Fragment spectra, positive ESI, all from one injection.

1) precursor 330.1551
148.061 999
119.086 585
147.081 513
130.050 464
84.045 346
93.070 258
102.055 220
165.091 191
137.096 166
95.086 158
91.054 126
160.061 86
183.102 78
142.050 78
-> Ion C15H24NO7+, likely [M+H]+ of C15H23NO7; structure open. (p = 0.94). tR 2.2 min.
Peak assignments: 84.045: C4H6NO+; 91.054: C7H7+; 93.070: C7H9+; 95.086: C7H11+; 102.055: C4H8NO2+; 119.086: C9H11+; 137.096: C9H13O+; 142.050: C6H8NO3+; 147.081: C10H11O+; 148.061: C5H10NO4+; 160.061: C6H10NO4+; 165.091: C10H13O2+; 183.102: C10H15O3+

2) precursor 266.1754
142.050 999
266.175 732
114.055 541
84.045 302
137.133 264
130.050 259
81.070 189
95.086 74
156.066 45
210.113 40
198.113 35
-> The ion is C15H24NO3+. (p = 1.00). tR 2.3 min.
Peak assignments: 81.070: C6H9+; 84.045: C4H6NO+; 95.086: C7H11+; 114.055: C5H8NO2+; 137.133: C10H17+; 142.050: C6H8NO3+; 156.066: C7H10NO3+; 210.113: C11H16NO3+ (loss of C4H8); 266.175: C15H24NO3+ precursor

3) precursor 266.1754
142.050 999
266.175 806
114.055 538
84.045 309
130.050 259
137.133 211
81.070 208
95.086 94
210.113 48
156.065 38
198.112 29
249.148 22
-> The ion is C15H24NO3+. (p = 1.00). tR 2.4 min.
Peak assignments: 81.070: C6H9+; 84.045: C4H6NO+; 95.086: C7H11+; 114.055: C5H8NO2+; 137.133: C10H17+; 142.050: C6H8NO3+; 210.113: C11H16NO3+ (loss of C4H8); 266.175: C15H24NO3+ precursor

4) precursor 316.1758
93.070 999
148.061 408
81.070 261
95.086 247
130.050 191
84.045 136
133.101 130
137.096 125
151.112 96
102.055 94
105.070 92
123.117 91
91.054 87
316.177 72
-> Level 3: related to the [M+H]+ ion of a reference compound, CC(=CCNC(CCC(=O)O)C(=O)O)CCC=C(C)C(=O)O, with +H2 (+2.0157 Da). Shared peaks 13, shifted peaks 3. Likely C15H25NO6, observed as [M+H]+. Treat the relationship as a lead only. tR 2.4 min.
Peak assignments: 81.070: C6H9+; 84.045: C4H6NO+; 91.054: C7H7+; 93.070: C7H9+; 95.086: C7H11+; 102.055: C4H8NO2+; 105.070: C8H9+; 123.117: C9H15+; 133.101: C10H13+; 148.061: C5H10NO4+; 151.112: C10H15O+; 316.177: C15H26NO6+ precursor

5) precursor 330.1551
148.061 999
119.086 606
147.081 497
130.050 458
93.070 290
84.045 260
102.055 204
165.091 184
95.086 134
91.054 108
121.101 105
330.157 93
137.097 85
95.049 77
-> Ion C15H24NO7+, likely [M+H]+ of C15H23NO7; structure open. (p = 0.94). tR 2.4 min.
Peak assignments: 84.045: C4H6NO+; 91.054: C7H7+; 93.070: C7H9+; 95.049: C6H7O+; 95.086: C7H11+; 102.055: C4H8NO2+; 119.086: C9H11+; 121.101: C9H13+; 137.097: C9H13O+; 147.081: C10H11O+; 148.061: C5H10NO4+; 165.091: C10H13O2+; 330.157: C15H24NO7+ precursor

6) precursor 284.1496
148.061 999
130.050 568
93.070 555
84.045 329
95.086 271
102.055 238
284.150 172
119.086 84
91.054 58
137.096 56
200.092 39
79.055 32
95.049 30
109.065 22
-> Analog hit: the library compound | CC(=CCNC(CCC(=O)O)C(=O)O)CCC=C(C)C(=O)O | [M+H]+ | delta -30.0106 | -CH2O. (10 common, 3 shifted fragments) Formula C14H21NO5, [M+H]+. Treat the relationship as a lead only. tR 2.4 min.
Peak assignments: 79.055: C6H7+; 84.045: C4H6NO+; 91.054: C7H7+; 93.070: C7H9+; 95.049: C6H7O+; 95.086: C7H11+; 102.055: C4H8NO2+; 119.086: C9H11+; 137.096: C9H13O+; 148.061: C5H10NO4+; 284.150: C14H22NO5+ precursor

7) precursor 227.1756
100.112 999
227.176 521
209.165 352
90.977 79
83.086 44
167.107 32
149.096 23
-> The ion is C12H23N2O2+. (p = 1.00). tR 2.4 min.
Peak assignments: 83.086: C6H11+; 100.112: C6H14N+; 209.165: C12H21N2O+ (loss of H2O); 227.176: C12H23N2O2+ precursor

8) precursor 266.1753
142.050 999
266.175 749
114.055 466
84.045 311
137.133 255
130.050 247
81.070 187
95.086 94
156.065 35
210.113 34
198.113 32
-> The ion is C15H24NO3+. (p = 1.00). tR 2.5 min.
Peak assignments: 81.070: C6H9+; 84.045: C4H6NO+; 95.086: C7H11+; 114.055: C5H8NO2+; 137.133: C10H17+; 142.050: C6H8NO3+; 266.175: C15H24NO3+ precursor

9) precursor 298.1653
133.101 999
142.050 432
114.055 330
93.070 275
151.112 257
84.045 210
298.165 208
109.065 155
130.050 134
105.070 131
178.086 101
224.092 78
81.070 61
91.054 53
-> The ion is C15H24NO5+. (p = 1.00). tR 2.5 min.
Peak assignments: 81.070: C6H9+; 84.045: C4H6NO+; 91.054: C7H7+; 93.070: C7H9+; 105.070: C8H9+; 109.065: C7H9O+; 114.055: C5H8NO2+; 133.101: C10H13+; 142.050: C6H8NO3+; 151.112: C10H15O+; 178.086: C10H12NO2+; 224.092: C11H14NO4+ (loss of C4H10O); 298.165: C15H24NO5+ precursor

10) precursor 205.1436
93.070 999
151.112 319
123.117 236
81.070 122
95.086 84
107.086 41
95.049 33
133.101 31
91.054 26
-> The ion is C10H21O4+. (p = 1.00). tR 2.5 min.
Peak assignments: 81.070: C6H9+; 93.070: C7H9+; 95.086: C7H11+; 107.086: C8H11+ (loss of C2H10O4); 123.117: C9H15+ (loss of CH6O4); 151.112: C10H15O+ (loss of 3 H2O)

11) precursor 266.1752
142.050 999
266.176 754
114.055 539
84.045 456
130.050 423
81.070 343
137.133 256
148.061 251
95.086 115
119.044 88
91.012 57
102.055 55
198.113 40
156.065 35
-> The ion is C15H24NO3+. (p = 1.00). tR 2.6 min.
Peak assignments: 81.070: C6H9+; 84.045: C4H6NO+; 95.086: C7H11+; 102.055: C4H8NO2+; 114.055: C5H8NO2+; 137.133: C10H17+; 142.050: C6H8NO3+; 198.113: C10H16NO3+ (loss of C5H8); 266.176: C15H24NO3+ precursor

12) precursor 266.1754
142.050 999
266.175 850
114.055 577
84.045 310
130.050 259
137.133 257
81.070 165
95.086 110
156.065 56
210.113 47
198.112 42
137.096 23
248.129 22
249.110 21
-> The ion is C15H24NO3+. (p = 1.00). tR 2.8 min.
Peak assignments: 81.070: C6H9+; 84.045: C4H6NO+; 95.086: C7H11+; 114.055: C5H8NO2+; 137.133: C10H17+; 142.050: C6H8NO3+; 156.065: C7H10NO3+; 198.112: C10H16NO3+ (loss of C5H8); 210.113: C11H16NO3+ (loss of C4H8); 266.175: C15H24NO3+ precursor

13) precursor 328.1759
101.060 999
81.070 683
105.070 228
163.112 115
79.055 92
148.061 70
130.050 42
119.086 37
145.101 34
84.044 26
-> The ion is C16H26NO6+. (p = 0.97). tR 2.8 min.
Peak assignments: 79.055: C6H7+; 81.070: C6H9+; 101.060: C5H9O2+; 105.070: C8H9+; 148.061: C5H10NO4+; 163.112: C11H15O+

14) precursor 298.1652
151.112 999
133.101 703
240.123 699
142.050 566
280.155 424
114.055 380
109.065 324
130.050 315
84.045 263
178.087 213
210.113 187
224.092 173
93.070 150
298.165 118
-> The ion is C15H24NO5+. (p = 1.00). tR 2.8 min.
Peak assignments: 84.045: C4H6NO+; 93.070: C7H9+; 109.065: C7H9O+; 114.055: C5H8NO2+; 133.101: C10H13+; 142.050: C6H8NO3+; 151.112: C10H15O+; 178.087: C10H12NO2+; 210.113: C11H16NO3+ (loss of C4H8O2); 224.092: C11H14NO4+ (loss of C4H10O); 240.123: C12H18NO4+ (loss of C3H6O); 280.155: C15H22NO4+ (loss of H2O); 298.165: C15H24NO5+ precursor

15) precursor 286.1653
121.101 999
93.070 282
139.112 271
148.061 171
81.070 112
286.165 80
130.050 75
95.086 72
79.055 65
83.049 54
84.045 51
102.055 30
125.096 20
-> The ion is C14H24NO5+. (p = 1.00). tR 2.8 min.
Peak assignments: 79.055: C6H7+; 81.070: C6H9+; 83.049: C5H7O+; 84.045: C4H6NO+; 93.070: C7H9+; 95.086: C7H11+; 121.101: C9H13+; 139.112: C9H15O+; 148.061: C5H10NO4+; 286.165: C14H24NO5+ precursor

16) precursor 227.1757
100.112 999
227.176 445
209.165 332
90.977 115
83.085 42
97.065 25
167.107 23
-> The ion is C12H23N2O2+. (p = 1.00). tR 2.9 min.
Peak assignments: 83.085: C6H11+; 100.112: C6H14N+; 209.165: C12H21N2O+ (loss of H2O); 227.176: C12H23N2O2+ precursor

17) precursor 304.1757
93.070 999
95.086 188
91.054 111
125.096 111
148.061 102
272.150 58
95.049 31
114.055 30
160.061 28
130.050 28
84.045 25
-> The ion is C14H26NO6+. Likely class: Carboxylic acids and derivatives. (p = 0.99). tR 2.9 min.
Peak assignments: 91.054: C7H7+; 93.070: C7H9+; 95.086: C7H11+; 125.096: C8H13O+; 148.061: C5H10NO4+; 272.150: C13H22NO5+ (loss of CH4O)

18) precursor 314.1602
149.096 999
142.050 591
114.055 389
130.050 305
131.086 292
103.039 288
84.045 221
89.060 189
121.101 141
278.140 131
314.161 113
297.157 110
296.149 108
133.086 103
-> The ion is C15H24NO6+. (p = 1.00). tR 2.9 min.
Peak assignments: 84.045: C4H6NO+; 89.060: C4H9O2+; 103.039: C4H7O3+; 114.055: C5H8NO2+; 121.101: C9H13+; 131.086: C10H11+; 133.086: C6H13O3+; 142.050: C6H8NO3+; 149.096: C10H13O+; 278.140: C15H20NO4+ (loss of 2 H2O); 296.149: C15H22NO5+ (loss of H2O); 297.157: C15H23NO5+•; 314.161: C15H24NO6+ precursor

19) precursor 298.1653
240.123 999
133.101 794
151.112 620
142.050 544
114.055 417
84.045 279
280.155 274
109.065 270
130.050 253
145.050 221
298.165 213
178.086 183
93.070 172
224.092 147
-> The ion is C15H24NO5+. (p = 1.00). tR 2.9 min.
Peak assignments: 84.045: C4H6NO+; 93.070: C7H9+; 109.065: C7H9O+; 114.055: C5H8NO2+; 133.101: C10H13+; 142.050: C6H8NO3+; 145.050: C6H9O4+; 151.112: C10H15O+; 178.086: C10H12NO2+; 224.092: C11H14NO4+ (loss of C4H10O); 240.123: C12H18NO4+ (loss of C3H6O); 280.155: C15H22NO4+ (loss of H2O); 298.165: C15H24NO5+ precursor

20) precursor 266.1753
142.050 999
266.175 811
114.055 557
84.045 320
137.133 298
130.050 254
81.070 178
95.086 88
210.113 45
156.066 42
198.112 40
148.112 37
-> The ion is C15H24NO3+. (p = 1.00). tR 2.9 min.
Peak assignments: 81.070: C6H9+; 84.045: C4H6NO+; 95.086: C7H11+; 114.055: C5H8NO2+; 137.133: C10H17+; 142.050: C6H8NO3+; 156.066: C7H10NO3+; 198.112: C10H16NO3+ (loss of C5H8); 210.113: C11H16NO3+ (loss of C4H8); 266.175: C15H24NO3+ precursor

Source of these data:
Acquired on: Q Exactive
Study design: Ocean environmental samples from a CCE P2107 cruise were analysed by LC-MS on a Q Exactive, with domoic acid and related toxin standards.
This injection: run type: standard; material: 7'-OH-L-NGG; method: Q Exactive
Project: 220420 CCEP2107JA EnvMetabOrbi
